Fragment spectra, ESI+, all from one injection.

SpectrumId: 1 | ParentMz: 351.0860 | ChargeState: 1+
259.131(1) | 269.117(1)
287.032(11) | 287.127(1)
288.042(1) | 291.063(5) (C18H11O4+)
305.137(2) | 308.067(4)
319.059(44) (C19H11O5+) | 321.073(2)
323.090(54) (C19H15O5+) | 333.074(3) (C20H13O5+)
333.167(2) | 336.062(2)
351.084(100) (precursor)
Interpretation: Composition C20H15O6+; not identified further. tR 5.1 min.

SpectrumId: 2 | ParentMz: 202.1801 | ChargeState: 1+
57.070(1) | 71.085(3) (C5H11+)
90.054(9) (C3H8NO2+) | 142.158(22) (C9H20N+)
161.085(1) | 174.092(1)
174.128(1) | 178.073(1)
202.179(100) (precursor)
Interpretation: Ion C11H24NO2+, likely [M+H]+ of C11H23NO2; structure open. tR 4.4 min.
Candidates for C11H23NO2 [M+H]+, with the chance of each: CCCCCC(CC)NC(C)C(=O)O 20% | 3-(octylamino)propanoic acid, CCCCCCCCNCCC(=O)O 5% | not listed 75%

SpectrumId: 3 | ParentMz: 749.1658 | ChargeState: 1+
79.090(3) | 86.087(4)
166.057(3) | 171.010(4) (C7H7O3S+)
284.143(5) | 288.068(5)
306.078(30) (C15H16NO4S+) | 309.208(3)
458.070(73) (C22H20NO6S2+) | 498.195(15) (C30H30N2O3S+•)
499.532(3) | 563.123(5)
578.143(4) | 579.157(8)
622.910(3) | 677.412(3)
733.317(4) | 749.163(100) (precursor)
Interpretation: Composition C37H37N2O9S3+; not identified further. Likely class: Benzene and substituted derivatives. tR 5.2 min.

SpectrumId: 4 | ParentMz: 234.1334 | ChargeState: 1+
64.933(14) | 72.939(16)
88.075(83) (C4H10NO+) | 95.873(14)
106.086(78) (C4H12NO2+) | 108.884(13)
137.942(16) | 151.038(30)
151.055(15) | 160.195(15)
173.080(35) (C8H13O4+) | 186.950(15)
206.080(24) | 216.103(22)
216.122(100) (C10H18NO4+)
Interpretation: Ion C10H20NO5+, likely [M+H]+ of C10H19NO5; structure open. tR 1.5 min.

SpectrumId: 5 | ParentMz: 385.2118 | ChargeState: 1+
72.080(7) (C4H10N+) | 149.060(3)
219.149(3) | 220.132(67) (C13H18NO2+)
237.159(100) (C13H21N2O2+) | 385.211(17) (precursor)
Interpretation: Composition C22H29N2O4+; not identified further. tR 5.0 min.

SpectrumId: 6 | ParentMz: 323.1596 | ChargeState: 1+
180.064(6) (C9H10NO3+) | 277.153(78) (C15H21N2O3+)
295.163(8) (C15H23N2O4+) | 305.148(100) (C16H21N2O4+)
323.157(14) (precursor)
Interpretation: Ion C16H23N2O5+, likely [M+H]+ of C16H22N2O5; structure open. tR 5.3 min.

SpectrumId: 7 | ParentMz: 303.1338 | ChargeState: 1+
170.153(9) | 221.153(2)
229.132(2) | 257.128(100) (C15H17N2O2+)
257.148(4) | 259.144(3)
285.123(11) | 285.149(2)
303.134(19) (precursor)
Interpretation: Ion C16H19N2O4+, likely [M+H]+ of C16H18N2O4; structure open. tR 5.1 min.
Candidates for C16H18N2O4 [M+H]+, with the chance of each: C=CC1=C(C)C(=CC2=C(C)C(CCC(=O)O)C(=O)N2)NC1=O 10% | CCC1=C(C)C(=O)NC1=CC1=NC(=O)C(CCC(=O)O)=C1C (in silico) 7% | not listed 83%

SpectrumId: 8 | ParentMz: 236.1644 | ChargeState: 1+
71.915(1) | 91.054(11) (C7H7+)
101.059(1) (C5H9O2+) | 111.054(1)
136.111(2) (C9H14N+) | 144.101(11) (C7H14NO2+)
208.095(1) | 216.836(1)
218.080(2) | 218.117(1)
218.153(1) (C14H20NO+) | 236.163(100) (precursor)
Interpretation: Composition C14H22NO2+; not identified further. tR 2.5 min.
Candidates for C14H22NO2 [M]+, with the chance of each: C[N+](C)(CCCCC(=O)O)Cc1ccccc1 (in silico) 17% | not listed 83%

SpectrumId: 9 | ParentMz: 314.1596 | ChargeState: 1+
83.085(8) (C6H11+) | 126.091(100) (C7H12NO+)
186.111(3) | 196.132(7) (C11H18NO2+)
224.126(4) | 236.127(28) (C13H18NO3+)
250.142(9) (C14H20NO3+) | 254.138(2)
268.102(5) | 278.138(23) (C15H20NO4+)
296.101(6) | 296.148(15) (C15H22NO5+)
314.160(12) (precursor)
Interpretation: Composition C15H24NO6+; not identified further. Likely class: Carboxylic acids and derivatives. tR 4.7 min.

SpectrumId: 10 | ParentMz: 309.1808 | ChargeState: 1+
83.085(7) (C6H11+) | 126.091(88) (C7H12NO+)
166.086(30) (C9H12NO2+) | 167.800(5)
189.091(5) | 203.107(9)
217.123(6) | 221.117(12) (C13H17O3+)
231.102(10) | 235.132(5) (C14H19O3+)
242.275(5) | 245.118(9)
249.112(10) (C14H17O4+) | 253.144(10)
263.128(8) | 291.066(7)
291.122(19) | 291.170(100) (C16H23N2O3+)
Interpretation: Composition C16H25N2O4+; not identified further. tR 4.6 min.

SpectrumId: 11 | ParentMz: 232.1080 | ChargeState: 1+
56.050(2) (C3H6N+) | 83.060(15) (C4H7N2+)
94.065(2) (C6H8N+) | 104.049(12) (C7H6N+)
159.090(7) | 159.100(2)
173.070(3) (C10H9N2O+) | 187.086(10) (C11H11N2O+)
204.112(59) (C11H14N3O+) | 214.097(93) (C12H12N3O+)
232.108(100) (precursor)
Interpretation: Level 2: 4-Formylaminoantipyrine | C12H13N3O2 | [M+H]+ | Cc1c(NC=O)c(=O)n(-c2ccccc2)n1C. tR 2.9 min.

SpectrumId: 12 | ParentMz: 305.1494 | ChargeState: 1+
138.090(2) | 150.054(2)
214.122(3) | 242.117(5) (C15H16NO2+)
243.149(3) | 245.128(34) (C14H17N2O2+)
259.145(5) | 287.138(100) (C16H19N2O3+)
Interpretation: Ion C16H21N2O4+, likely [M+H]+ of C16H20N2O4; structure open. tR 4.7 min.
Candidates for C16H20N2O4 [M+H]+, with the chance of each: CCC1=C(C=C2NC(=O)C(CCC(=O)O)=C2C)NC(=O)C1C 15% | CCC1C(=O)NC(C=C2NC(=O)C(CCC(=O)O)=C2C)=C1C 14% | not listed 71%

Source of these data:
Source given for the study: environmental samples
MS platform: LTQ Orbitrap Elite
This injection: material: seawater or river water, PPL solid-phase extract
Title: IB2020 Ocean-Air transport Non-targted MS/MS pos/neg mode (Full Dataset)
